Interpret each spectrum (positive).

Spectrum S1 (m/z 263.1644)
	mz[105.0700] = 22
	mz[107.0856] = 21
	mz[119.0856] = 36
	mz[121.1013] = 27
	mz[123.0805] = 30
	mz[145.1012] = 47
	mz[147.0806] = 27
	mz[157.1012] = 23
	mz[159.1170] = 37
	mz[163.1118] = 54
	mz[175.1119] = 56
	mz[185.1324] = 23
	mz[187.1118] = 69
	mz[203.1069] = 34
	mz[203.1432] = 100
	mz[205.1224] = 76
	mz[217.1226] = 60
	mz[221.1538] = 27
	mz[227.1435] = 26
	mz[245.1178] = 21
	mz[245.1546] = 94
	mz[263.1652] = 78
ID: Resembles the [M+H-2H2O]+ spectrum of Dihydroartemisinin (CC1CCC2C(C)C(O)OC3OC4(C)CCC1C32OO4, m/z 249.1485); the precursor differs by +CH2. That gives C16H23O3+. Treat the relationship as a lead only. Elutes at 376 s.
Fragment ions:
m/z 105.0700 C8H9+
m/z 107.0856 C8H11+
m/z 119.0856 C9H11+
m/z 121.1013 C9H13+
m/z 123.0805 C8H11O+
m/z 145.1012 C11H13+
m/z 147.0806 C10H11O+
m/z 157.1012 C12H13+
m/z 159.1170 C12H15+
m/z 163.1118 C11H15O+
m/z 175.1119 C12H15O+ (C4H8O2 lost)
m/z 185.1324 C14H17+ (C2H6O3 lost)
m/z 187.1118 C13H15O+ (C3H8O2 lost)
m/z 203.1432 C14H19O+ (C2H4O2 lost)
m/z 205.1224 C13H17O2+ (C3H6O lost)
m/z 221.1538 C14H21O2+ (C2H2O lost)
m/z 227.1435 C16H19O+ (2 H2O lost)
m/z 245.1546 C16H21O2+ (H2O lost)
m/z 263.1652 C16H23O3+ precursor

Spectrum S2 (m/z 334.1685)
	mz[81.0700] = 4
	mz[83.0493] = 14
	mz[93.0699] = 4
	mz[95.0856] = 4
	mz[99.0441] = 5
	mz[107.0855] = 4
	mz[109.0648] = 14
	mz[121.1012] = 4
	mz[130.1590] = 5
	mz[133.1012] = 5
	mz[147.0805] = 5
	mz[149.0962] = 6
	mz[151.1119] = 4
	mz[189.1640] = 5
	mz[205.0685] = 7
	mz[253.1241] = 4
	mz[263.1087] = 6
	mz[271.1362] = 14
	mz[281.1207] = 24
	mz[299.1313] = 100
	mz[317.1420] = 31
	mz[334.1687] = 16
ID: Likely formula C15H24O5S ([M+NH4]+, ion C15H28NO5S+). Confidence 0.97. Elutes at 376 s.
Fragment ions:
m/z 81.0700 C6H9+
m/z 83.0493 C5H7O+
m/z 93.0699 C7H9+
m/z 95.0856 C7H11+
m/z 99.0441 C5H7O2+
m/z 107.0855 C8H11+
m/z 109.0648 C7H9O+
m/z 121.1012 C9H13+
m/z 133.1012 C10H13+
m/z 147.0805 C10H11O+
m/z 149.0962 C10H13O+
m/z 151.1119 C10H15O+
m/z 189.1640 C14H21+
m/z 205.0685 C12H13OS+
m/z 271.1362 C14H23O3S+ (CH5NO2 lost)
m/z 281.1207 C15H21O3S+ (2 H2O + NH3 lost)
m/z 299.1313 C15H23O4S+ (H2O + NH3 lost)
m/z 317.1420 C15H25O5S+ (NH3 lost)
m/z 334.1687 C15H28NO5S+ precursor

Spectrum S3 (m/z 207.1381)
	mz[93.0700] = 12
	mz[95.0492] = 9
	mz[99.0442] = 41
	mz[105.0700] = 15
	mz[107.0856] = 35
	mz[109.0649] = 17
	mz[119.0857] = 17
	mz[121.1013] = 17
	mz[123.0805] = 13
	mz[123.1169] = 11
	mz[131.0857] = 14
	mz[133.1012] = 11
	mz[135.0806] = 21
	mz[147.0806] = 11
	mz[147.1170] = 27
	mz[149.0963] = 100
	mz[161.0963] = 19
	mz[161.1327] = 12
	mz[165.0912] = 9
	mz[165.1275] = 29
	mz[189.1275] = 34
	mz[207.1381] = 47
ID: Composition C13H19O2+; not identified further. Confidence 1.00. Elutes at 376 s.
Fragment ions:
m/z 93.0700 C7H9+
m/z 95.0492 C6H7O+
m/z 99.0442 C5H7O2+
m/z 105.0700 C8H9+
m/z 107.0856 C8H11+
m/z 109.0649 C7H9O+ (C6H10O lost)
m/z 119.0857 C9H11+ (C4H8O2 lost)
m/z 121.1013 C9H13+ (C4H6O2 lost)
m/z 123.0805 C8H11O+ (C5H8O lost)
m/z 123.1169 C9H15+ (C4H4O2 lost)
m/z 131.0857 C10H11+ (C3H8O2 lost)
m/z 133.1012 C10H13+ (C3H6O2 lost)
m/z 135.0806 C9H11O+ (C4H8O lost)
m/z 147.0806 C10H11O+ (C3H8O lost)
m/z 147.1170 C11H15+ (C2H4O2 lost)
m/z 149.0963 C10H13O+ (C3H6O lost)
m/z 161.0963 C11H13O+ (C2H6O lost)
m/z 161.1327 C12H17+ (CH2O2 lost)
m/z 165.0912 C10H13O2+ (C3H6 lost)
m/z 165.1275 C11H17O+ (C2H2O lost)
m/z 189.1275 C13H17O+ (H2O lost)
m/z 207.1381 C13H19O2+ precursor

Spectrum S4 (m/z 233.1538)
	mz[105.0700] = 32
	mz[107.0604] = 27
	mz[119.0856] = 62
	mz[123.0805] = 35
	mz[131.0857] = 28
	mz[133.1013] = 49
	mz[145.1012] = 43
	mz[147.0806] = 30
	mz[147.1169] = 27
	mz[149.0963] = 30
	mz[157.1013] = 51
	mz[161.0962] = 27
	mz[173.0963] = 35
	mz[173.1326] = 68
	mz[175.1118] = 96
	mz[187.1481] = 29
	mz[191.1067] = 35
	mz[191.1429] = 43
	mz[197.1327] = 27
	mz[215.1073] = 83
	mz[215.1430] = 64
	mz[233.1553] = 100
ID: Composition C15H21O2+; not identified further. Confidence 1.00. Elutes at 377 s.
Fragment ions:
m/z 105.0700 C8H9+
m/z 119.0856 C9H11+
m/z 123.0805 C8H11O+
m/z 131.0857 C10H11+
m/z 133.1013 C10H13+
m/z 145.1012 C11H13+ (C4H8O2 lost)
m/z 147.0806 C10H11O+ (C5H10O lost)
m/z 147.1169 C11H15+ (C4H6O2 lost)
m/z 149.0963 C10H13O+ (C5H8O lost)
m/z 157.1013 C12H13+ (C3H8O2 lost)
m/z 161.0962 C11H13O+ (C4H8O lost)
m/z 173.0963 C12H13O+ (C3H8O lost)
m/z 173.1326 C13H17+ (C2H4O2 lost)
m/z 175.1118 C12H15O+ (C3H6O lost)
m/z 187.1481 C14H19+ (CH2O2 lost)
m/z 191.1067 C12H15O2+ (C3H6 lost)
m/z 191.1429 C13H19O+ (C2H2O lost)
m/z 197.1327 C15H17+ (2 H2O lost)
m/z 215.1430 C15H19O+ (H2O lost)
m/z 233.1553 C15H21O2+ precursor

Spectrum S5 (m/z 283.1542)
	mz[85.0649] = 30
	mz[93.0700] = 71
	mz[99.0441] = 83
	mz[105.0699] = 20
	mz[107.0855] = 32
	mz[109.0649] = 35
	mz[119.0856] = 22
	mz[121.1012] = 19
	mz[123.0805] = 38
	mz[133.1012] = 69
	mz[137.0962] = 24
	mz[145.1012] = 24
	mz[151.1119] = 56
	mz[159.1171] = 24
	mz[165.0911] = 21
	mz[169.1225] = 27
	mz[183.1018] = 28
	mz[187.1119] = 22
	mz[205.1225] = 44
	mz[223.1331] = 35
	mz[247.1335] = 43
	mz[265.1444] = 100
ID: Composition C15H23O5+; not identified further. Confidence 1.00. Elutes at 378 s.
Fragment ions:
m/z 85.0649 C5H9O+
m/z 93.0700 C7H9+
m/z 99.0441 C5H7O2+
m/z 105.0699 C8H9+
m/z 107.0855 C8H11+
m/z 109.0649 C7H9O+
m/z 119.0856 C9H11+
m/z 121.1012 C9H13+
m/z 123.0805 C8H11O+
m/z 133.1012 C10H13+
m/z 137.0962 C9H13O+
m/z 145.1012 C11H13+
m/z 151.1119 C10H15O+
m/z 159.1171 C12H15+
m/z 165.0911 C10H13O2+
m/z 169.1225 C10H17O2+
m/z 183.1018 C10H15O3+
m/z 187.1119 C13H15O+ (C2H8O4 lost)
m/z 205.1225 C13H17O2+ (C2H6O3 lost)
m/z 223.1331 C13H19O3+ (C2H4O2 lost)
m/z 247.1335 C15H19O3+ (2 H2O lost)
m/z 265.1444 C15H21O4+ (H2O lost)

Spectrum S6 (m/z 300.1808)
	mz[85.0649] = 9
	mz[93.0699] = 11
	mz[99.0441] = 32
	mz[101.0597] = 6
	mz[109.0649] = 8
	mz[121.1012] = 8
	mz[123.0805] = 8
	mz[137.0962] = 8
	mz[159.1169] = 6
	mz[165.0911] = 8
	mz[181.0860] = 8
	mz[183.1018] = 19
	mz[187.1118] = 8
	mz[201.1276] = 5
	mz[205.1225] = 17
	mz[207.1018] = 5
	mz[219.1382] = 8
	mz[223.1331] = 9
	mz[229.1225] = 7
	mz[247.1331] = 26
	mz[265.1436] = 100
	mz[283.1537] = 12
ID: Composition C15H26NO5+; not identified further. Confidence 1.00. Elutes at 379 s.
Fragment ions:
m/z 85.0649 C5H9O+
m/z 93.0699 C7H9+
m/z 99.0441 C5H7O2+
m/z 101.0597 C5H9O2+
m/z 109.0649 C7H9O+
m/z 121.1012 C9H13+
m/z 123.0805 C8H11O+
m/z 137.0962 C9H13O+
m/z 159.1169 C12H15+
m/z 165.0911 C10H13O2+
m/z 181.0860 C10H13O3+
m/z 183.1018 C10H15O3+
m/z 187.1118 C13H15O+
m/z 201.1276 C14H17O+ (CH9NO4 lost)
m/z 205.1225 C13H17O2+ (C2H9NO3 lost)
m/z 207.1018 C12H15O3+ (C3H11NO2 lost)
m/z 219.1382 C14H19O2+ (CH7NO3 lost)
m/z 223.1331 C13H19O3+ (C2H7NO2 lost)
m/z 229.1225 C15H17O2+ (H9NO3 lost)
m/z 247.1331 C15H19O3+ (2 H2O + NH3 lost)
m/z 265.1436 C15H21O4+ (H2O + NH3 lost)
m/z 283.1537 C15H23O5+ (NH3 lost)

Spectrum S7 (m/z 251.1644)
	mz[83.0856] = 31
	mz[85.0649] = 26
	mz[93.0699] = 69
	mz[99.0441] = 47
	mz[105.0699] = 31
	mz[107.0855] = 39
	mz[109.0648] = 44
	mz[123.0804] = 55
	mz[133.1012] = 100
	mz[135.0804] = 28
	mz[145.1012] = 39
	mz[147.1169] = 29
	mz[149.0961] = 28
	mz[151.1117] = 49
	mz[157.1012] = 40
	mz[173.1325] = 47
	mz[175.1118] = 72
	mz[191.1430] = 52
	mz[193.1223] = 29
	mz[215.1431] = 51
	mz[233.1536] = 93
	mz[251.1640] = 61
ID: Level 3: related to the [M+H-2H2O]+ ion of Dihydroartemisinin, CC1CCC2C(C)C(O)OC3OC4(C)CCC1C32OO4, with +H2 (+2.0157 Da). That gives C15H23O3+. The link is tentative. Elutes at 379 s.
Fragment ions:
m/z 83.0856 C6H11+
m/z 85.0649 C5H9O+
m/z 93.0699 C7H9+
m/z 105.0699 C8H9+
m/z 107.0855 C8H11+
m/z 109.0648 C7H9O+
m/z 123.0804 C8H11O+
m/z 133.1012 C10H13+
m/z 135.0804 C9H11O+
m/z 145.1012 C11H13+
m/z 147.1169 C11H15+
m/z 149.0961 C10H13O+
m/z 151.1117 C10H15O+
m/z 157.1012 C12H13+ (C3H10O3 lost)
m/z 173.1325 C13H17+ (C2H6O3 lost)
m/z 175.1118 C12H15O+ (C3H8O2 lost)
m/z 191.1430 C13H19O+ (C2H4O2 lost)
m/z 193.1223 C12H17O2+ (C3H6O lost)
m/z 215.1431 C15H19O+ (2 H2O lost)
m/z 233.1536 C15H21O2+ (H2O lost)
m/z 251.1640 C15H23O3+ precursor

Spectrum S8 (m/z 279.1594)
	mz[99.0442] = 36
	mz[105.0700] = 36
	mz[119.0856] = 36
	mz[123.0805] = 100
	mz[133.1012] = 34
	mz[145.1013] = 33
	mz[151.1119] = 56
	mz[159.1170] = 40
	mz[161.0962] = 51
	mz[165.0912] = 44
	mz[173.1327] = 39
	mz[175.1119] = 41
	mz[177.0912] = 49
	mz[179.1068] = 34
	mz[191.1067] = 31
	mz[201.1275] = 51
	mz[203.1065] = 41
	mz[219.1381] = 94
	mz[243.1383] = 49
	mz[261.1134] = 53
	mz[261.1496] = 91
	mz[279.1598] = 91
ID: Composition C16H23O4+; not identified further. Confidence 0.99. Elutes at 379 s.
Fragment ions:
m/z 99.0442 C5H7O2+
m/z 105.0700 C8H9+
m/z 119.0856 C9H11+
m/z 123.0805 C8H11O+
m/z 133.1012 C10H13+
m/z 145.1013 C11H13+
m/z 151.1119 C10H15O+
m/z 159.1170 C12H15+
m/z 161.0962 C11H13O+
m/z 165.0912 C10H13O2+
m/z 173.1327 C13H17+
m/z 175.1119 C12H15O+
m/z 177.0912 C11H13O2+
m/z 179.1068 C11H15O2+
m/z 191.1067 C12H15O2+ (C4H8O2 lost)
m/z 201.1275 C14H17O+ (C2H6O3 lost)
m/z 203.1065 C13H15O2+ (C3H8O2 lost)
m/z 219.1381 C14H19O2+ (C2H4O2 lost)
m/z 243.1383 C16H19O2+ (2 H2O lost)
m/z 261.1496 C16H21O3+ (H2O lost)
m/z 279.1598 C16H23O4+ precursor

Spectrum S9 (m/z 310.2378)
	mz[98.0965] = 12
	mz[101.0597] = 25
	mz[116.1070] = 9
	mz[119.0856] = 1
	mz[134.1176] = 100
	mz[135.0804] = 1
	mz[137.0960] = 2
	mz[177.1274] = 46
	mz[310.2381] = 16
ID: Likely formula C18H31NO3 ([M+H]+, ion C18H32NO3+). Confidence 0.95. Elutes at 380 s.
Fragment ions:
m/z 98.0965 C6H12N+
m/z 101.0597 C5H9O2+
m/z 116.1070 C6H14NO+
m/z 134.1176 C6H16NO2+
m/z 177.1274 C12H17O+
m/z 310.2381 C18H32NO3+ precursor

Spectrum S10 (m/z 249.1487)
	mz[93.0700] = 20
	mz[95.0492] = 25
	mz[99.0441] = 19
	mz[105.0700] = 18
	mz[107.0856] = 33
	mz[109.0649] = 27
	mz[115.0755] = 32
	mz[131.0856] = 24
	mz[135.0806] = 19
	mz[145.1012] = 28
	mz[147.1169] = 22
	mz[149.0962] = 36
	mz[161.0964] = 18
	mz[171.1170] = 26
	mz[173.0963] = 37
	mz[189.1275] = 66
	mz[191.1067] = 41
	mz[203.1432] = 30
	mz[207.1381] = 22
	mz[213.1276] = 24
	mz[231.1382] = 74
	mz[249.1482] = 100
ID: Composition C15H21O3+; not identified further. Confidence 1.00. Elutes at 384 s.
Fragment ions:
m/z 93.0700 C7H9+
m/z 95.0492 C6H7O+
m/z 99.0441 C5H7O2+
m/z 105.0700 C8H9+
m/z 107.0856 C8H11+
m/z 109.0649 C7H9O+
m/z 115.0755 C6H11O2+
m/z 131.0856 C10H11+
m/z 135.0806 C9H11O+
m/z 145.1012 C11H13+
m/z 147.1169 C11H15+
m/z 149.0962 C10H13O+
m/z 161.0964 C11H13O+ (C4H8O2 lost)
m/z 171.1170 C13H15+ (C2H6O3 lost)
m/z 173.0963 C12H13O+ (C3H8O2 lost)
m/z 189.1275 C13H17O+ (C2H4O2 lost)
m/z 191.1067 C12H15O2+ (C3H6O lost)
m/z 203.1432 C14H19O+ (CH2O2 lost)
m/z 207.1381 C13H19O2+ (C2H2O lost)
m/z 213.1276 C15H17O+ (2 H2O lost)
m/z 231.1382 C15H19O2+ (H2O lost)
m/z 249.1482 C15H21O3+ precursor

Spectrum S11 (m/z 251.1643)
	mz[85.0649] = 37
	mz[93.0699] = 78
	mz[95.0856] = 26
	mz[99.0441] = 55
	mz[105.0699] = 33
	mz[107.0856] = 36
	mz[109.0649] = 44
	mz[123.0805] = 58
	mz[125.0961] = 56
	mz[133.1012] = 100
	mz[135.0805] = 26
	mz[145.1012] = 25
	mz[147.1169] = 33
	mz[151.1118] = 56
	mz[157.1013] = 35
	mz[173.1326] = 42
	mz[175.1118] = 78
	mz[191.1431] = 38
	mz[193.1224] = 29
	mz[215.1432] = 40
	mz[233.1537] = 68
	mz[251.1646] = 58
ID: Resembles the [M+H-2H2O]+ spectrum of Dihydroartemisinin (CC1CCC2C(C)C(O)OC3OC4(C)CCC1C32OO4, m/z 249.1485); the precursor differs by +H2. Ion formula C15H23O3+. Treat the relationship as a lead only. Elutes at 385 s.
Fragment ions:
m/z 85.0649 C5H9O+
m/z 93.0699 C7H9+
m/z 95.0856 C7H11+
m/z 105.0699 C8H9+
m/z 107.0856 C8H11+
m/z 109.0649 C7H9O+
m/z 123.0805 C8H11O+
m/z 125.0961 C8H13O+
m/z 133.1012 C10H13+
m/z 135.0805 C9H11O+
m/z 145.1012 C11H13+
m/z 147.1169 C11H15+
m/z 151.1118 C10H15O+
m/z 157.1013 C12H13+ (C3H10O3 lost)
m/z 173.1326 C13H17+ (C2H6O3 lost)
m/z 175.1118 C12H15O+ (C3H8O2 lost)
m/z 191.1431 C13H19O+ (C2H4O2 lost)
m/z 193.1224 C12H17O2+ (C3H6O lost)
m/z 215.1432 C15H19O+ (2 H2O lost)
m/z 233.1537 C15H21O2+ (H2O lost)
m/z 251.1646 C15H23O3+ precursor

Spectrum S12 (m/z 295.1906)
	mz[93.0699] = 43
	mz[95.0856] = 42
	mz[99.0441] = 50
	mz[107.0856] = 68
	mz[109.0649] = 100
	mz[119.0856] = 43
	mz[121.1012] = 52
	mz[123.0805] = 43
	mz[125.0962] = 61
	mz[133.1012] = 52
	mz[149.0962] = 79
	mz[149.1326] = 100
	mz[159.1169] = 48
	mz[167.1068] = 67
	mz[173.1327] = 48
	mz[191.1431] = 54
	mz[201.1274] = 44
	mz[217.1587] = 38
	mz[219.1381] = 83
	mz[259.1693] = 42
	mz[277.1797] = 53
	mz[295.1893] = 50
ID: Composition C17H27O4+; not identified further. Confidence 1.00. Elutes at 386 s.
Fragment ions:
m/z 93.0699 C7H9+
m/z 95.0856 C7H11+
m/z 99.0441 C5H7O2+
m/z 107.0856 C8H11+
m/z 109.0649 C7H9O+
m/z 119.0856 C9H11+
m/z 121.1012 C9H13+
m/z 123.0805 C8H11O+
m/z 125.0962 C8H13O+
m/z 133.1012 C10H13+
m/z 149.0962 C10H13O+
m/z 149.1326 C11H17+
m/z 159.1169 C12H15+
m/z 167.1068 C10H15O2+
m/z 173.1327 C13H17+
m/z 191.1431 C13H19O+
m/z 201.1274 C14H17O+ (C3H10O3 lost)
m/z 217.1587 C15H21O+ (C2H6O3 lost)
m/z 219.1381 C14H19O2+ (C3H8O2 lost)
m/z 259.1693 C17H23O2+ (2 H2O lost)
m/z 277.1797 C17H25O3+ (H2O lost)
m/z 295.1893 C17H27O4+ precursor

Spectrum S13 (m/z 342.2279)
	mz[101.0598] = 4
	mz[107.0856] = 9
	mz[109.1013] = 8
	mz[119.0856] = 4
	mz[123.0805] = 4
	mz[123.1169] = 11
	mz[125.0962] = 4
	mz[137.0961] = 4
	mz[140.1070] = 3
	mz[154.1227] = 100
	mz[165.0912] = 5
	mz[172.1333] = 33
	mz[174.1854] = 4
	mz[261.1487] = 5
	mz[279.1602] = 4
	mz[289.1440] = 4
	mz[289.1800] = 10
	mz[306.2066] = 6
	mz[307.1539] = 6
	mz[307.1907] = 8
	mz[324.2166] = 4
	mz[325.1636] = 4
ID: Likely formula C18H31NO5 ([M+H]+, ion C18H32NO5+). Confidence 0.88. Elutes at 387 s.
Fragment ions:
m/z 101.0598 C5H9O2+
m/z 107.0856 C8H11+
m/z 109.1013 C8H13+
m/z 123.1169 C9H15+
m/z 154.1227 C9H16NO+
m/z 165.0912 C10H13O2+
m/z 172.1333 C9H18NO2+
m/z 261.1487 C16H21O3+ (C2H11NO2 lost)
m/z 289.1800 C18H25O3+ (2 H2O + NH3 lost)
m/z 306.2066 C18H28NO3+ (2 H2O lost)
m/z 307.1907 C18H27O4+ (H2O + NH3 lost)
m/z 324.2166 C18H30NO4+ (H2O lost)

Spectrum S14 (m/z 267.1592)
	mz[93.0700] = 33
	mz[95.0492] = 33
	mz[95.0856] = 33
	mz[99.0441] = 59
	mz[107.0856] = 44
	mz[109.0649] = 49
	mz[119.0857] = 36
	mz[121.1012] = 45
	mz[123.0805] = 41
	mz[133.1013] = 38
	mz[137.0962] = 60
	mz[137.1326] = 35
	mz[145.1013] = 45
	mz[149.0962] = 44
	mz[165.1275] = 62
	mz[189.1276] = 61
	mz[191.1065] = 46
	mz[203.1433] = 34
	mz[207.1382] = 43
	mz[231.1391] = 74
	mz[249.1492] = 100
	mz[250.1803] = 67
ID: Composition C15H23O4+; not identified further. Confidence 1.00. Elutes at 388 s.
Fragment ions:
m/z 93.0700 C7H9+
m/z 95.0492 C6H7O+
m/z 95.0856 C7H11+
m/z 99.0441 C5H7O2+
m/z 107.0856 C8H11+
m/z 109.0649 C7H9O+
m/z 119.0857 C9H11+
m/z 121.1012 C9H13+
m/z 123.0805 C8H11O+
m/z 133.1013 C10H13+
m/z 137.0962 C9H13O+
m/z 137.1326 C10H17+
m/z 145.1013 C11H13+
m/z 149.0962 C10H13O+
m/z 165.1275 C11H17O+
m/z 189.1276 C13H17O+ (C2H6O3 lost)
m/z 191.1065 C12H15O2+ (C3H8O2 lost)
m/z 203.1433 C14H19O+ (CH2O2 + H2O lost)
m/z 207.1382 C13H19O2+ (C2H4O2 lost)
m/z 249.1492 C15H21O3+ (H2O lost)

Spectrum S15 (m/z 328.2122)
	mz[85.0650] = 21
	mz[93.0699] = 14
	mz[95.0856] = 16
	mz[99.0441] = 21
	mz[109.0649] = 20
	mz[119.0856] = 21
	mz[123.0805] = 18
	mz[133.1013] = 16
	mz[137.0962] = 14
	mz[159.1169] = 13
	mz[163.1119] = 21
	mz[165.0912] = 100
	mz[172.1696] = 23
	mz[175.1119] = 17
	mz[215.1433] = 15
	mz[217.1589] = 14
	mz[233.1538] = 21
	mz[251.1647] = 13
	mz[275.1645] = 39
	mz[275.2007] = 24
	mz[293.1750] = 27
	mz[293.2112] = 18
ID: Composition C17H30NO5+; not identified further. Confidence 1.00. Elutes at 388 s.
Fragment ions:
m/z 85.0650 C5H9O+
m/z 93.0699 C7H9+
m/z 95.0856 C7H11+
m/z 99.0441 C5H7O2+
m/z 109.0649 C7H9O+
m/z 119.0856 C9H11+
m/z 123.0805 C8H11O+
m/z 133.1013 C10H13+
m/z 137.0962 C9H13O+
m/z 159.1169 C12H15+
m/z 163.1119 C11H15O+
m/z 165.0912 C10H13O2+
m/z 172.1696 C10H22NO+
m/z 175.1119 C12H15O+
m/z 215.1433 C15H19O+
m/z 217.1589 C15H21O+
m/z 233.1538 C15H21O2+ (C2H9NO3 lost)
m/z 251.1647 C15H23O3+ (C2H7NO2 lost)
m/z 275.1645 C17H23O3+ (2 H2O + NH3 lost)
m/z 293.1750 C17H25O4+ (H2O + NH3 lost)

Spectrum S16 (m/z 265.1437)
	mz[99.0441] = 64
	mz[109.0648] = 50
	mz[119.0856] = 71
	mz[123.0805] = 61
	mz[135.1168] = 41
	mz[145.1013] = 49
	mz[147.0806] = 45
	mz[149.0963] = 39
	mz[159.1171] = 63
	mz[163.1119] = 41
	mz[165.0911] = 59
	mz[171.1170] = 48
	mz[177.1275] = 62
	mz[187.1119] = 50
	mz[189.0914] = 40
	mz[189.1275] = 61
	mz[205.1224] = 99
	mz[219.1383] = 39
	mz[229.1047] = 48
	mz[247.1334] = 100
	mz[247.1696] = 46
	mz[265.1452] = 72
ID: Composition C15H21O4+; not identified further. Confidence 1.00. Elutes at 388 s.
Fragment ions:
m/z 99.0441 C5H7O2+
m/z 109.0648 C7H9O+
m/z 119.0856 C9H11+
m/z 123.0805 C8H11O+
m/z 135.1168 C10H15+
m/z 145.1013 C11H13+
m/z 147.0806 C10H11O+
m/z 149.0963 C10H13O+
m/z 159.1171 C12H15+
m/z 163.1119 C11H15O+
m/z 165.0911 C10H13O2+
m/z 171.1170 C13H15+ (C2H6O4 lost)
m/z 177.1275 C12H17O+ (C3H4O3 lost)
m/z 187.1119 C13H15O+ (C2H6O3 lost)
m/z 189.0914 C12H13O2+ (C3H8O2 lost)
m/z 189.1275 C13H17O+ (C2H4O3 lost)
m/z 205.1224 C13H17O2+ (C2H4O2 lost)
m/z 219.1383 C14H19O2+ (CH2O2 lost)
m/z 247.1334 C15H19O3+ (H2O lost)
m/z 265.1452 C15H21O4+ precursor

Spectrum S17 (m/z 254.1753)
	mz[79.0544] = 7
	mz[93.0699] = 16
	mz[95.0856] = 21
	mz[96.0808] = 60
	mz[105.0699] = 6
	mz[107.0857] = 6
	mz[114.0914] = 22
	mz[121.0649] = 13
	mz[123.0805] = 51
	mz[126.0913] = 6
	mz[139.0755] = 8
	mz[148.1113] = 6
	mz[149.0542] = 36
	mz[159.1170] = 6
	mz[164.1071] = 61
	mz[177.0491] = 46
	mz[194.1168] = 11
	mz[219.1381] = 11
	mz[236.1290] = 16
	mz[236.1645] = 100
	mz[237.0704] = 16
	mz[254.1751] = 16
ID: Composition C14H24NO3+; not identified further. Confidence 0.98. Elutes at 389 s.
Fragment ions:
m/z 79.0544 C6H7+
m/z 93.0699 C7H9+
m/z 95.0856 C7H11+
m/z 96.0808 C6H10N+
m/z 105.0699 C8H9+
m/z 107.0857 C8H11+
m/z 114.0914 C6H12NO+
m/z 121.0649 C8H9O+
m/z 123.0805 C8H11O+
m/z 126.0913 C7H12NO+
m/z 139.0755 C8H11O2+
m/z 148.1113 C10H14N+
m/z 159.1170 C12H15+ (C2H9NO3 lost)
m/z 164.1071 C10H14NO+ (C4H10O2 lost)
m/z 194.1168 C11H16NO2+ (C3H8O lost)
m/z 219.1381 C14H19O2+ (H2O + NH3 lost)
m/z 236.1645 C14H22NO2+ (H2O lost)
m/z 254.1751 C14H24NO3+ precursor

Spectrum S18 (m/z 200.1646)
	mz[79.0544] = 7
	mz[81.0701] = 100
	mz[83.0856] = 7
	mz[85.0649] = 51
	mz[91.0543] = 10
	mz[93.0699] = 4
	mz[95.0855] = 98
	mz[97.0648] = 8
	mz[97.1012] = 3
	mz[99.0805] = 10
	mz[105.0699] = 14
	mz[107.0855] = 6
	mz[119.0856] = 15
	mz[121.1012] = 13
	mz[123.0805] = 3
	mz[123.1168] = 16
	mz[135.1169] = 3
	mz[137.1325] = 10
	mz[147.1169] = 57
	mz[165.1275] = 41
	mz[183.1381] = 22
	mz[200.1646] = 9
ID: Composition C11H22NO2+; not identified further. Confidence 0.96. Elutes at 389 s.
Fragment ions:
m/z 79.0544 C6H7+
m/z 81.0701 C6H9+
m/z 83.0856 C6H11+
m/z 85.0649 C5H9O+
m/z 91.0543 C7H7+
m/z 93.0699 C7H9+
m/z 95.0855 C7H11+
m/z 97.0648 C6H9O+
m/z 99.0805 C6H11O+
m/z 105.0699 C8H9+ (C3H13NO2 lost)
m/z 107.0855 C8H11+ (C3H11NO2 lost)
m/z 119.0856 C9H11+ (C2H11NO2 lost)
m/z 121.1012 C9H13+ (C2H9NO2 lost)
m/z 123.1168 C9H15+ (C2H7NO2 lost)
m/z 137.1325 C10H17+ (CH5NO2 lost)
m/z 147.1169 C11H15+ (2 H2O + NH3 lost)
m/z 165.1275 C11H17O+ (H2O + NH3 lost)
m/z 183.1381 C11H19O2+ (NH3 lost)
m/z 200.1646 C11H22NO2+ precursor

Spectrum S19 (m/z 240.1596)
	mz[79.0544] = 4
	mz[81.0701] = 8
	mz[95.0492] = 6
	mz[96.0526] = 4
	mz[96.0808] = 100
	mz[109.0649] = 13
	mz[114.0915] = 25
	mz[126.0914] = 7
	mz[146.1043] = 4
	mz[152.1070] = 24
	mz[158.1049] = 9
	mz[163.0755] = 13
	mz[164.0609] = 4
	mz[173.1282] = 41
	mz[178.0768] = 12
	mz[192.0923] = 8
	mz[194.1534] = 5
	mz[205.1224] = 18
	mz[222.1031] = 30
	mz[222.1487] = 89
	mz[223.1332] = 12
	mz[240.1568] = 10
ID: Composition C13H22NO3+; not identified further. Confidence 1.00. Elutes at 389 s.
Fragment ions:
m/z 79.0544 C6H7+
m/z 81.0701 C6H9+
m/z 95.0492 C6H7O+
m/z 96.0808 C6H10N+
m/z 109.0649 C7H9O+
m/z 114.0915 C6H12NO+
m/z 126.0914 C7H12NO+
m/z 152.1070 C9H14NO+ (C4H8O2 lost)
m/z 163.0755 C10H11O2+ (C3H11NO lost)
m/z 194.1534 C12H20NO+ (CH2O2 lost)
m/z 205.1224 C13H17O2+ (H2O + NH3 lost)
m/z 222.1487 C13H20NO2+ (H2O lost)
m/z 223.1332 C13H19O3+ (NH3 lost)
m/z 240.1568 C13H22NO3+ precursor

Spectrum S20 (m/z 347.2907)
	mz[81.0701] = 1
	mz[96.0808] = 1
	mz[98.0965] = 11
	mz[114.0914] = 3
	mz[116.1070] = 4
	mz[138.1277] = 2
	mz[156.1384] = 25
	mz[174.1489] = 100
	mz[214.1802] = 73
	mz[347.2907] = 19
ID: Composition C18H39N2O4+; not identified further. Confidence 0.92. Elutes at 389 s.
Fragment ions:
m/z 98.0965 C6H12N+
m/z 116.1070 C6H14NO+
m/z 156.1384 C9H18NO+
m/z 174.1489 C9H20NO2+
m/z 214.1802 C12H24NO2+
m/z 347.2907 C18H39N2O4+ precursor

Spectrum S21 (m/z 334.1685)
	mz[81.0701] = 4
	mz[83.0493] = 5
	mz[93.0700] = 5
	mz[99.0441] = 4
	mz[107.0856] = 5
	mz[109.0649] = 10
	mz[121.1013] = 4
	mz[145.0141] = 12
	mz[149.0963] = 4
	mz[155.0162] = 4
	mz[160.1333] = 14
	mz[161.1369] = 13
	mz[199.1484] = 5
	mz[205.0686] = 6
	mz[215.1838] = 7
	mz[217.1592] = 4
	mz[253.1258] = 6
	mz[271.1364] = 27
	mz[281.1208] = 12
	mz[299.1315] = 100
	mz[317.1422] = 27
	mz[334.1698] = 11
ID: Likely formula C15H24O5S ([M+NH4]+, ion C15H28NO5S+). Confidence 0.94. Elutes at 390 s.
Fragment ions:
m/z 81.0701 C6H9+
m/z 83.0493 C5H7O+
m/z 93.0700 C7H9+
m/z 99.0441 C5H7O2+
m/z 107.0856 C8H11+
m/z 109.0649 C7H9O+
m/z 121.1013 C9H13+
m/z 145.0141 C5H5O5+
m/z 149.0963 C10H13O+
m/z 155.0162 C7H7O2S+
m/z 160.1333 C8H18NO2+
m/z 161.1369 C9H21S+
m/z 205.0686 C12H13OS+
m/z 215.1838 C13H27S+
m/z 253.1258 C14H21O2S+ (CH7NO3 lost)
m/z 271.1364 C14H23O3S+ (CH5NO2 lost)
m/z 281.1208 C15H21O3S+ (2 H2O + NH3 lost)
m/z 299.1315 C15H23O4S+ (H2O + NH3 lost)
m/z 317.1422 C15H25O5S+ (NH3 lost)
m/z 334.1698 C15H28NO5S+ precursor

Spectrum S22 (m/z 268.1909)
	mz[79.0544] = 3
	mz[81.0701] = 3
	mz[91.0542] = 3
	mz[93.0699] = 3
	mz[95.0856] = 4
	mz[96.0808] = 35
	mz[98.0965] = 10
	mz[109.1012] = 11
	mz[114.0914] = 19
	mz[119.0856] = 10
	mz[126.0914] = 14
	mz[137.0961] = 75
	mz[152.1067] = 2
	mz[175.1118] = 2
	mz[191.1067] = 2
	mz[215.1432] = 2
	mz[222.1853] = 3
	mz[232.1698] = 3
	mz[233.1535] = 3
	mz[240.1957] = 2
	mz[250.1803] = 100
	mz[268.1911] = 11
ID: Composition C15H26NO3+; not identified further. Confidence 1.00. Elutes at 391 s.
Fragment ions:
m/z 96.0808 C6H10N+
m/z 98.0965 C6H12N+
m/z 109.1012 C8H13+
m/z 114.0914 C6H12NO+
m/z 119.0856 C9H11+
m/z 126.0914 C7H12NO+
m/z 137.0961 C9H13O+
m/z 250.1803 C15H24NO2+ (H2O lost)
m/z 268.1911 C15H26NO3+ precursor
Ranked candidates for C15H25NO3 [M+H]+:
2-[1-[(2-oxoazepan-1-yl)methyl]cyclohexyl]acetic acid, O=C(O)CC1(CN2CCCCCC2=O)CCCCC1 (15%)
none of these (85%)

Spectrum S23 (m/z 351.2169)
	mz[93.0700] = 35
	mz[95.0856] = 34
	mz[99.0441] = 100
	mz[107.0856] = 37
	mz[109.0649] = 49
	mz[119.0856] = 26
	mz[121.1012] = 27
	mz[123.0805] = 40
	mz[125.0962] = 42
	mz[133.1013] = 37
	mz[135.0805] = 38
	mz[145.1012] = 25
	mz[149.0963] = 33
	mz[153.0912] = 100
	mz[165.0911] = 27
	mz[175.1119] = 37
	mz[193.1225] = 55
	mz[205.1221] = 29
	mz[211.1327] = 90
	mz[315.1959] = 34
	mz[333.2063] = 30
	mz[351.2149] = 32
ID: Composition C20H31O5+; not identified further. Confidence 0.99. Elutes at 391 s.
Fragment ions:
m/z 93.0700 C7H9+
m/z 95.0856 C7H11+
m/z 99.0441 C5H7O2+
m/z 107.0856 C8H11+
m/z 109.0649 C7H9O+
m/z 119.0856 C9H11+
m/z 121.1012 C9H13+
m/z 123.0805 C8H11O+
m/z 125.0962 C8H13O+
m/z 133.1013 C10H13+
m/z 135.0805 C9H11O+
m/z 145.1012 C11H13+
m/z 149.0963 C10H13O+
m/z 153.0912 C9H13O2+
m/z 165.0911 C10H13O2+
m/z 175.1119 C12H15O+
m/z 193.1225 C12H17O2+
m/z 205.1221 C13H17O2+
m/z 211.1327 C12H19O3+
m/z 315.1959 C20H27O3+ (2 H2O lost)
m/z 333.2063 C20H29O4+ (H2O lost)
m/z 351.2149 C20H31O5+ precursor

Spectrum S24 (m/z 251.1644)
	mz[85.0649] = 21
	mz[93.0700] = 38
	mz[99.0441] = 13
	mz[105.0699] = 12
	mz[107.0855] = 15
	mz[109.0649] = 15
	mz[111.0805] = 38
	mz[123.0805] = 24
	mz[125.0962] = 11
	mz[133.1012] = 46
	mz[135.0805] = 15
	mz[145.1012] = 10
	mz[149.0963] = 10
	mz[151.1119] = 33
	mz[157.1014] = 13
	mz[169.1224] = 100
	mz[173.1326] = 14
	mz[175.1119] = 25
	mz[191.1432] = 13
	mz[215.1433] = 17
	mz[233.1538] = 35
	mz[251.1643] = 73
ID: Composition C15H23O3+; not identified further. Confidence 1.00. Elutes at 391 s.
Fragment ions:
m/z 85.0649 C5H9O+
m/z 93.0700 C7H9+
m/z 99.0441 C5H7O2+
m/z 105.0699 C8H9+
m/z 107.0855 C8H11+
m/z 109.0649 C7H9O+
m/z 111.0805 C7H11O+
m/z 123.0805 C8H11O+
m/z 125.0962 C8H13O+
m/z 133.1012 C10H13+
m/z 135.0805 C9H11O+
m/z 145.1012 C11H13+
m/z 149.0963 C10H13O+
m/z 151.1119 C10H15O+
m/z 157.1014 C12H13+ (C3H10O3 lost)
m/z 169.1224 C10H17O2+ (C5H6O lost)
m/z 173.1326 C13H17+ (C2H6O3 lost)
m/z 175.1119 C12H15O+ (C3H8O2 lost)
m/z 191.1432 C13H19O+ (C2H4O2 lost)
m/z 215.1433 C15H19O+ (2 H2O lost)
m/z 233.1538 C15H21O2+ (H2O lost)
m/z 251.1643 C15H23O3+ precursor

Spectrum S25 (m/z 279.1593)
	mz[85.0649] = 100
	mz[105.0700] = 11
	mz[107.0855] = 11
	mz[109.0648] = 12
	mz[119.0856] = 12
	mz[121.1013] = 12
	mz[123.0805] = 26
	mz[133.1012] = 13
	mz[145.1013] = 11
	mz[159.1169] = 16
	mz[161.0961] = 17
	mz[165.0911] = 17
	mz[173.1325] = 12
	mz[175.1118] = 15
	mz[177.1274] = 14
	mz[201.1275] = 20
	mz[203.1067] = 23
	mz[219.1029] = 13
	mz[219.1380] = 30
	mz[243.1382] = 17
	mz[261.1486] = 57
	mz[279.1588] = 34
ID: Composition C16H23O4+; not identified further. Confidence 0.99. Elutes at 392 s.
Fragment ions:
m/z 85.0649 C5H9O+
m/z 105.0700 C8H9+
m/z 107.0855 C8H11+
m/z 109.0648 C7H9O+
m/z 119.0856 C9H11+
m/z 121.1013 C9H13+
m/z 123.0805 C8H11O+
m/z 133.1012 C10H13+
m/z 145.1013 C11H13+
m/z 159.1169 C12H15+
m/z 161.0961 C11H13O+
m/z 165.0911 C10H13O2+
m/z 173.1325 C13H17+
m/z 175.1118 C12H15O+
m/z 177.1274 C12H17O+
m/z 201.1275 C14H17O+ (C2H6O3 lost)
m/z 203.1067 C13H15O2+ (C3H8O2 lost)
m/z 219.1380 C14H19O2+ (C2H4O2 lost)
m/z 243.1382 C16H19O2+ (2 H2O lost)
m/z 261.1486 C16H21O3+ (H2O lost)
m/z 279.1588 C16H23O4+ precursor

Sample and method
Source given for the study: environmental samples
Instrument: Q Exactive
Study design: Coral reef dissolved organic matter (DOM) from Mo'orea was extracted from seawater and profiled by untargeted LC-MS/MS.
Method: Q Exactive LC-MS/MS, PPL extract
Setting: coral reef, Mo'orea
Material: seawater DOM (PPL extract)
Study: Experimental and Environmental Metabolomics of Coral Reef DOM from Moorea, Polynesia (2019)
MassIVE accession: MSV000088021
